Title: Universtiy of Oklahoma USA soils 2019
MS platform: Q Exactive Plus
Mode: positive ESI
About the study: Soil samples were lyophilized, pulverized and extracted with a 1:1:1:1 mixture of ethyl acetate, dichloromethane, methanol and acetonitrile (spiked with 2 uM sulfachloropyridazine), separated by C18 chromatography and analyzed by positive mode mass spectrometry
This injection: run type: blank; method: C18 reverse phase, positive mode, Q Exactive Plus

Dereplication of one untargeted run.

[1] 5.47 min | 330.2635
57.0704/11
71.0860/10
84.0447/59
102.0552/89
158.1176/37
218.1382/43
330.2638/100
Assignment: Likely formula C18H35NO4 ([M+H]+, ion C18H36NO4+).
Fragment ions: m/z 330.2638 C18H36NO4+ (precursor); m/z 218.1382 C10H20NO4+; m/z 158.1176 C8H16NO2+; m/z 102.0552 C4H8NO2+; m/z 84.0447 C4H6NO+; m/z 71.0860 C5H11+; m/z 57.0704 C4H9+

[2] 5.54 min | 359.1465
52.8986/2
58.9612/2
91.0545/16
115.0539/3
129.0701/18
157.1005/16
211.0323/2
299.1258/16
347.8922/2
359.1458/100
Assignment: Likely formula C18H24O6 ([M+Na]+, ion C18H24NaO6+).
Fragment ions: m/z 359.1458 C18H24NaO6+ (precursor); m/z 299.1258 C16H20NaO4+; m/z 157.1005 C12H13+; m/z 129.0701 C10H9+; m/z 115.0539 C9H7+; m/z 91.0545 C7H7+
Chance of each structure for C18H24O6 [M+Na]+: 7% CC(=O)OCC(CCc1ccccc1)(COC(C)=O)COC(C)=O (in silico); 5% [(3R,4S,6R)-4,6-diacetyloxy-6-phenylhexan-3-yl] acetate, CCC(OC(C)=O)C(CC(OC(C)=O)c1ccccc1)OC(C)=O; 4% CC(=O)OC(C)c1cc(C(C)OC(C)=O)cc(C(C)OC(C)=O)c1; 84% not listed

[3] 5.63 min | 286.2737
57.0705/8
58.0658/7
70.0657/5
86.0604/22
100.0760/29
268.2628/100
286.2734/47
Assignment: Likely formula C17H35NO2 ([M+H]+, ion C17H36NO2+).
Fragment ions: m/z 286.2734 C17H36NO2+ (precursor); m/z 268.2628 C17H34NO+; m/z 100.0760 C5H10NO+; m/z 86.0604 C4H8NO+; m/z 70.0657 C4H8N+; m/z 58.0658 C3H8N+; m/z 57.0705 C4H9+

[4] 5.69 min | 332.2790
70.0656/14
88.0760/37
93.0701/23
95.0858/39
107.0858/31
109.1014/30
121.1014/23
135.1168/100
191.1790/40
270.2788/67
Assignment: Composition C18H38NO4+; not identified further.
Fragment ions: m/z 270.2788 C17H36NO+; m/z 135.1168 C10H15+; m/z 121.1014 C9H13+; m/z 109.1014 C8H13+; m/z 107.0858 C8H11+; m/z 95.0858 C7H11+; m/z 93.0701 C7H9+

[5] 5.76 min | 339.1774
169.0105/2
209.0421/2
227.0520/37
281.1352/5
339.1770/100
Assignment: Likely formula C16H28O6 ([M+Na]+, ion C16H28NaO6+).
Fragment ions: m/z 339.1770 C16H28NaO6+ (precursor); m/z 281.1352 C13H22NaO5+; m/z 227.0520 C8H12NaO6+; m/z 209.0421 C8H10NaO5+; m/z 169.0105 C5H6NaO5+

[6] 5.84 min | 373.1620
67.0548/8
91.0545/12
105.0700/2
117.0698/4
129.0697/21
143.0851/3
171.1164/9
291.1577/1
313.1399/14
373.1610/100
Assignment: Likely formula C19H26O6 ([M+Na]+, ion C19H26NaO6+).
Fragment ions: m/z 373.1610 C19H26NaO6+ (precursor); m/z 291.1577 C15H24NaO4+; m/z 171.1164 C13H15+; m/z 143.0851 C11H11+; m/z 129.0697 C10H9+; m/z 117.0698 C9H9+; m/z 105.0700 C8H9+; m/z 91.0545 C7H7+; m/z 67.0548 C5H7+

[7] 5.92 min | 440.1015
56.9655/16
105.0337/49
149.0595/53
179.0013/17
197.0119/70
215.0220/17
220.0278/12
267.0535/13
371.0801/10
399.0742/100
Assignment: Level 4: C19H22NO9S+.
Fragment ions: m/z 399.0742 C17H19O9S+; m/z 371.0801 C16H19O8S+; m/z 267.0535 C9H15O7S+; m/z 220.0278 C7H10NO5S+; m/z 215.0220 C5H11O7S+; m/z 197.0119 C5H9O6S+; m/z 179.0013 C5H7O5S+; m/z 149.0595 C9H9O2+; m/z 105.0337 C7H5O+

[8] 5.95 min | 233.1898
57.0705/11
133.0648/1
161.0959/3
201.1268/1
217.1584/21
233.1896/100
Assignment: Composition C16H25O+; not identified further.
Fragment ions: m/z 233.1896 C16H25O+ (precursor); m/z 217.1584 C15H21O+; m/z 161.0959 C11H13O+; m/z 133.0648 C9H9O+; m/z 57.0705 C4H9+

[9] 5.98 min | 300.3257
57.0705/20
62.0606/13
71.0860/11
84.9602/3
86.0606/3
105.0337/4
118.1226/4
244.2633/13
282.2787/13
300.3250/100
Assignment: Likely formula C19H41NO ([M+H]+, ion C19H42NO+).
Fragment ions: m/z 300.3250 C19H42NO+ (precursor); m/z 244.2633 C15H34NO+; m/z 118.1226 C6H16NO+; m/z 71.0860 C5H11+; m/z 62.0606 C2H8NO+; m/z 57.0705 C4H9+

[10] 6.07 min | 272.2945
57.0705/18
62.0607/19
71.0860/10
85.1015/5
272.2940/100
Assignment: Likely formula C17H37NO ([M+H]+, ion C17H38NO+).
Fragment ions: m/z 272.2940 C17H38NO+ (precursor); m/z 85.1015 C6H13+; m/z 71.0860 C5H11+; m/z 62.0607 C2H8NO+; m/z 57.0705 C4H9+
Chance of each structure for C17H37NO [M+H]+: 12% CCCCCCCCCCCCCC(C)NCCO (in silico); 10% 2-pentadecoxyethanamine, CCCCCCCCCCCCCCCOCCN; 78% not listed

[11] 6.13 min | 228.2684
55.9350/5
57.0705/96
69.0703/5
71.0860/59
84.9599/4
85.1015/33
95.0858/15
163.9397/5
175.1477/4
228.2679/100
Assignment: Composition C15H34N+; not identified further. Class: Organonitrogen compounds.
Fragment ions: m/z 228.2679 C15H34N+ (precursor); m/z 85.1015 C6H13+; m/z 71.0860 C5H11+; m/z 69.0703 C5H9+; m/z 57.0705 C4H9+

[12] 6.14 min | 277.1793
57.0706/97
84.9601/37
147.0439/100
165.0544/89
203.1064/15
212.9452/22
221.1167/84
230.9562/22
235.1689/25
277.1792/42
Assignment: Composition C17H25O3+; not identified further.
Fragment ions: m/z 277.1792 C17H25O3+ (precursor); m/z 235.1689 C15H23O2+; m/z 221.1167 C13H17O3+; m/z 203.1064 C13H15O2+; m/z 165.0544 C9H9O3+; m/z 147.0439 C9H7O2+; m/z 57.0706 C4H9+

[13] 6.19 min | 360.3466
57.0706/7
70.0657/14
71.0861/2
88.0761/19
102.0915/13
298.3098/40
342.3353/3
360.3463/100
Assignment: Likely formula C21H45NO3 ([M+H]+, ion C21H46NO3+). Class: Organonitrogen compounds.
Fragment ions: m/z 360.3463 C21H46NO3+ (precursor); m/z 298.3098 C19H40NO+; m/z 102.0915 C5H12NO+; m/z 88.0761 C4H10NO+; m/z 71.0861 C5H11+; m/z 70.0657 C4H8N+; m/z 57.0706 C4H9+
Chance of each structure for C21H45NO3 [M+H]+: 22% CCCCCCCCCCCCCCCN(CCO)CCOCCO (in silico); 78% not listed

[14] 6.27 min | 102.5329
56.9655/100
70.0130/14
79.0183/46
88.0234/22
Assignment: Not annotated.

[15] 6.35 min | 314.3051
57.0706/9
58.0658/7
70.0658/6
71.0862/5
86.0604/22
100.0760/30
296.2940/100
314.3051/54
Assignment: Likely formula C19H39NO2 ([M+H]+, ion C19H40NO2+).
Fragment ions: m/z 314.3051 C19H40NO2+ (precursor); m/z 296.2940 C19H38NO+; m/z 100.0760 C5H10NO+; m/z 86.0604 C4H8NO+; m/z 71.0862 C5H11+; m/z 70.0658 C4H8N+; m/z 58.0658 C3H8N+; m/z 57.0706 C4H9+

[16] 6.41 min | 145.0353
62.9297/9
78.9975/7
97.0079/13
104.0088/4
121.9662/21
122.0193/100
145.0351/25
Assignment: No confident match or formula.

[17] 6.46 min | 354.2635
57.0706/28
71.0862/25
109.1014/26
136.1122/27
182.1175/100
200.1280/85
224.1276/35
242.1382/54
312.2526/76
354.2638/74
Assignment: Composition C20H36NO4+; not identified further.
Fragment ions: m/z 354.2638 C20H36NO4+ (precursor); m/z 312.2526 C18H34NO3+; m/z 242.1382 C12H20NO4+; m/z 224.1276 C12H18NO3+; m/z 200.1280 C10H18NO3+; m/z 182.1175 C10H16NO2+; m/z 136.1122 C9H14N+; m/z 109.1014 C8H13+; m/z 71.0862 C5H11+; m/z 57.0706 C4H9+

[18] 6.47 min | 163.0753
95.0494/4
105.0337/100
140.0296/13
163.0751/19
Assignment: Composition C10H11O2+; not identified further.
Fragment ions: m/z 163.0751 C10H11O2+ (precursor); m/z 105.0337 C7H5O+; m/z 95.0494 C6H7O+
Chance of each structure: 5% 3-hydroxypropyl benzoate, O=C(OCCCO)c1ccccc1 as [M+H-H2O]+; 5% Benzoylacetone, CC(=O)CC(=O)c1ccccc1 as [M+H]+; 4% Allyl benzoate, C=CCOC(=O)c1ccccc1 as [M+H]+; 86% not listed

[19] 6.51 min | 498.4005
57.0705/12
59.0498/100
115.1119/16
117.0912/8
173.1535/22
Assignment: Likely formula C25H52O8 ([M+NH4]+, ion C25H56NO8+). Class: Organooxygen compounds.
Fragment ions: m/z 173.1535 C10H21O2+; m/z 117.0912 C6H13O2+; m/z 115.1119 C7H15O+; m/z 59.0498 C3H7O+; m/z 57.0705 C4H9+
Chance of each structure for C25H52O8 [M+NH4]+: 25% CCCCOCC(C)OCC(C)OCC(C)OCC(C)OCC(C)OCC(C)OCC(C)O; 7% CCCCOC(C)COC(C)COC(C)COC(C)COC(C)COC(C)COC(C)CO; 68% not listed

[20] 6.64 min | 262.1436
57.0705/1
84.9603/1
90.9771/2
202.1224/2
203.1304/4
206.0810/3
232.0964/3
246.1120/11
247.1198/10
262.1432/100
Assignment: Likely formula C15H19NO3 ([M+H]+, ion C15H20NO3+). Class: Benzoxazoles.
Fragment ions: m/z 262.1432 C15H20NO3+ (precursor); m/z 247.1198 C14H17NO3+•; m/z 246.1120 C14H16NO3+; m/z 232.0964 C13H14NO3+; m/z 206.0810 C11H12NO3+; m/z 203.1304 C13H17NO+•; m/z 202.1224 C13H16NO+; m/z 57.0705 C4H9+

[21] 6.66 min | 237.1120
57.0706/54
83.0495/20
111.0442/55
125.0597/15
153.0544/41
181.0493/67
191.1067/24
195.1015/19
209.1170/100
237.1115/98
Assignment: Composition C13H17O4+; not identified further.
Fragment ions: m/z 237.1115 C13H17O4+ (precursor); m/z 209.1170 C12H17O3+; m/z 195.1015 C11H15O3+; m/z 191.1067 C12H15O2+; m/z 181.0493 C9H9O4+; m/z 153.0544 C8H9O3+; m/z 125.0597 C7H9O2+; m/z 111.0442 C6H7O2+; m/z 83.0495 C5H7O+; m/z 57.0706 C4H9+

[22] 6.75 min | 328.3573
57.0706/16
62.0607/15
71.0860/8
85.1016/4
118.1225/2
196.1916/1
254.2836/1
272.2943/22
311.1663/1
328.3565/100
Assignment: Composition C21H46NO+; not identified further. Class: Organonitrogen compounds.
Fragment ions: m/z 328.3565 C21H46NO+ (precursor); m/z 272.2943 C17H38NO+; m/z 254.2836 C17H36N+; m/z 118.1225 C6H16NO+; m/z 85.1016 C6H13+; m/z 71.0860 C5H11+; m/z 62.0607 C2H8NO+; m/z 57.0706 C4H9+

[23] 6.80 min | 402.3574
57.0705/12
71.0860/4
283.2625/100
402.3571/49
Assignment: Composition C23H48NO4+; not identified further.
Fragment ions: m/z 402.3571 C23H48NO4+ (precursor); m/z 283.2625 C18H35O2+; m/z 71.0860 C5H11+; m/z 57.0705 C4H9+

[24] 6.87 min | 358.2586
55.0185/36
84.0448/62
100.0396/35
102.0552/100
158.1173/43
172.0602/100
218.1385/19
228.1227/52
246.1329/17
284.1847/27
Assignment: Likely formula C19H35NO5 ([M+H]+, ion C19H36NO5+). Class: Carboxylic acids and derivatives.
Fragment ions: m/z 228.1227 C11H18NO4+; m/z 218.1385 C10H20NO4+; m/z 172.0602 C7H10NO4+; m/z 158.1173 C8H16NO2+; m/z 102.0552 C4H8NO2+; m/z 100.0396 C4H6NO2+; m/z 84.0448 C4H6NO+; m/z 55.0185 C3H3O+

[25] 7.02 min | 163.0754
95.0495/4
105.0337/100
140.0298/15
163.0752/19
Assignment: Composition C10H11O2+; not identified further.
Fragment ions: m/z 163.0752 C10H11O2+ (precursor); m/z 105.0337 C7H5O+; m/z 95.0495 C6H7O+

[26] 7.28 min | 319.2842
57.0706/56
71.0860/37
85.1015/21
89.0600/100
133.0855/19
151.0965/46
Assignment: Level 2: Triethylene Glycol Monododecyl Ether | C18H38O4 | [M+H]+ | CCCCCCCCCCCCOCCOCCOCCO Chain, branch and double-bond positions are not determined.
Fragment ions: m/z 151.0965 C6H15O4+; m/z 85.1015 C6H13+; m/z 71.0860 C5H11+; m/z 57.0706 C4H9+

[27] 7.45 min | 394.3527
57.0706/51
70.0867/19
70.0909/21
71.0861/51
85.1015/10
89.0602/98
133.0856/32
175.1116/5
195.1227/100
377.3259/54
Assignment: Likely formula C21H44O5 ([M+NH4]+, ion C21H48NO5+). Class: Organooxygen compounds.
Fragment ions: m/z 377.3259 C21H45O5+; m/z 195.1227 C8H19O5+; m/z 85.1015 C6H13+; m/z 71.0861 C5H11+; m/z 57.0706 C4H9+
Chance of each structure for C21H44O5 [M+NH4]+: 30% 2-[2-[2-(2-tridecoxyethoxy)ethoxy]ethoxy]ethanol, CCCCCCCCCCCCCOCCOCCOCCOCCO; 5% 2-[2-[2-[2-(11-methyldodecoxy)ethoxy]ethoxy]ethoxy]ethanol, CC(C)CCCCCCCCCCOCCOCCOCCOCCO; 65% not listed

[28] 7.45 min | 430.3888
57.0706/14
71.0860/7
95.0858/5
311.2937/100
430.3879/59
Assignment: Composition C25H52NO4+; not identified further. Class: Fatty Acyls.
Fragment ions: m/z 430.3879 C25H52NO4+ (precursor); m/z 311.2937 C20H39O2+; m/z 95.0858 C7H11+; m/z 71.0860 C5H11+; m/z 57.0706 C4H9+

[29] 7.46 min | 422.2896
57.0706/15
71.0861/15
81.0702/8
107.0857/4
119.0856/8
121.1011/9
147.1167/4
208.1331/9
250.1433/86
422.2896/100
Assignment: Tentative composition C24H40NO5+.
Fragment ions: m/z 422.2896 C24H40NO5+ (precursor); m/z 250.1433 C14H20NO3+; m/z 208.1331 C12H18NO2+; m/z 147.1167 C11H15+; m/z 121.1011 C9H13+; m/z 119.0856 C9H11+; m/z 107.0857 C8H11+; m/z 81.0702 C6H9+; m/z 71.0861 C5H11+; m/z 57.0706 C4H9+

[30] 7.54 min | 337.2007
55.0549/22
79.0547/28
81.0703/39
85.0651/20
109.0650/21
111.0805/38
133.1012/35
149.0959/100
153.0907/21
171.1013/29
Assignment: Likely formula C19H28O5 ([M+H]+, ion C19H29O5+).
Fragment ions: m/z 171.1013 C9H15O3+; m/z 153.0907 C9H13O2+; m/z 149.0959 C10H13O+; m/z 133.1012 C10H13+; m/z 111.0805 C7H11O+; m/z 109.0650 C7H9O+; m/z 85.0651 C5H9O+; m/z 81.0703 C6H9+; m/z 79.0547 C6H7+; m/z 55.0549 C4H7+

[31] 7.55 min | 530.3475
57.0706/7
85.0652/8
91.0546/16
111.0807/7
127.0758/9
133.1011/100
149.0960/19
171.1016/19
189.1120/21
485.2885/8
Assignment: Likely formula C31H44O6 ([M+NH4]+, ion C31H48NO6+). Class: Benzene and substituted derivatives.
Fragment ions: m/z 485.2885 C29H41O6+; m/z 189.1120 C9H17O4+; m/z 171.1016 C9H15O3+; m/z 149.0960 C10H13O+; m/z 133.1011 C10H13+; m/z 127.0758 C7H11O2+; m/z 111.0807 C7H11O+; m/z 91.0546 C7H7+; m/z 85.0652 C5H9O+; m/z 57.0706 C4H9+

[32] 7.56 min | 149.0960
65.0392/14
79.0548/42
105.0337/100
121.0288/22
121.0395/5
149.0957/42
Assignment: Composition C10H13O+; not identified further. Possibly formed in the source.
Fragment ions: m/z 149.0957 C10H13O+ (precursor); m/z 105.0337 C7H5O+; m/z 79.0548 C6H7+; m/z 65.0392 C5H5+

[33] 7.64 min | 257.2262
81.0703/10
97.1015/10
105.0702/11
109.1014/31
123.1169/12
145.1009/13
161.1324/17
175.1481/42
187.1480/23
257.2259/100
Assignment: Composition C19H29+; not identified further.
Fragment ions: m/z 257.2259 C19H29+ (precursor); m/z 187.1480 C14H19+; m/z 175.1481 C13H19+; m/z 161.1324 C12H17+; m/z 145.1009 C11H13+; m/z 123.1169 C9H15+; m/z 109.1014 C8H13+; m/z 105.0702 C8H9+; m/z 97.1015 C7H13+; m/z 81.0703 C6H9+

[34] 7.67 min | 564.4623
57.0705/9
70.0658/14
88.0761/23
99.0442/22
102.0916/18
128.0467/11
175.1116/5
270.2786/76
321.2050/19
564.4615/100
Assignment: Formula only (level 4): ion C34H62NO5+; adduct uncertain.
Fragment ions: m/z 564.4615 C34H62NO5+ (precursor); m/z 270.2786 C17H36NO+; m/z 175.1116 C12H15O+; m/z 99.0442 C5H7O2+; m/z 57.0705 C4H9+

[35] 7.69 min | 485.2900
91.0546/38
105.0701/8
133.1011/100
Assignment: [M+H]+ of C29H40O6; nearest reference CCCc1ccc(C2OC(C(O)CO)C3OC(c4ccc(CCC)cc4)OC(CCC)C3O2)cc1, or a close isomer. Class: Benzenoids / Benzene and substituted derivatives.
Fragment ions: m/z 133.1011 C10H13+; m/z 105.0701 C8H9+; m/z 91.0546 C7H7+

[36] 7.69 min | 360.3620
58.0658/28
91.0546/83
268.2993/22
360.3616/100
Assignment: [M]+ of C25H46N: Cetalkonium, CCCCCCCCCCCCCCCC[N+](C)(C)Cc1ccccc1, or an isomer much like it. Class: Benzene and substituted derivatives.
Fragment ions: m/z 360.3616 C25H46N+ (precursor); m/z 268.2993 C18H38N+; m/z 91.0546 C7H7+; m/z 58.0658 C3H8N+
Chance of each structure for C25H46N [M]+: 97% Cetalkonium, CCCCCCCCCCCCCCCC[N+](C)(C)Cc1ccccc1; 3% not listed

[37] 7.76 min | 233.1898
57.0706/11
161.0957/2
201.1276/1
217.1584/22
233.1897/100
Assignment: Composition C16H25O+; not identified further.
Fragment ions: m/z 233.1897 C16H25O+ (precursor); m/z 217.1584 C15H21O+; m/z 161.0957 C11H13O+; m/z 57.0706 C4H9+

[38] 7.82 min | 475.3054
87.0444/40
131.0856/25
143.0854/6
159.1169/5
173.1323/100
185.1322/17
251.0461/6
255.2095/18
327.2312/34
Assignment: Likely formula C28H42O6 ([M+H]+, ion C28H43O6+). Class: Prenol lipids.
Fragment ions: m/z 327.2312 C22H31O2+; m/z 185.1322 C14H17+; m/z 173.1323 C13H17+; m/z 159.1169 C12H15+; m/z 143.0854 C11H11+; m/z 131.0856 C10H11+; m/z 87.0444 C4H7O2+
Chance of each structure for C28H42O6 [M+H]+: 21% CC(=O)OCCOCCOCCOC(=O)C1(C)CCCC2(C)c3ccc(C(C)C)cc3CCC12 (in silico); 79% not listed
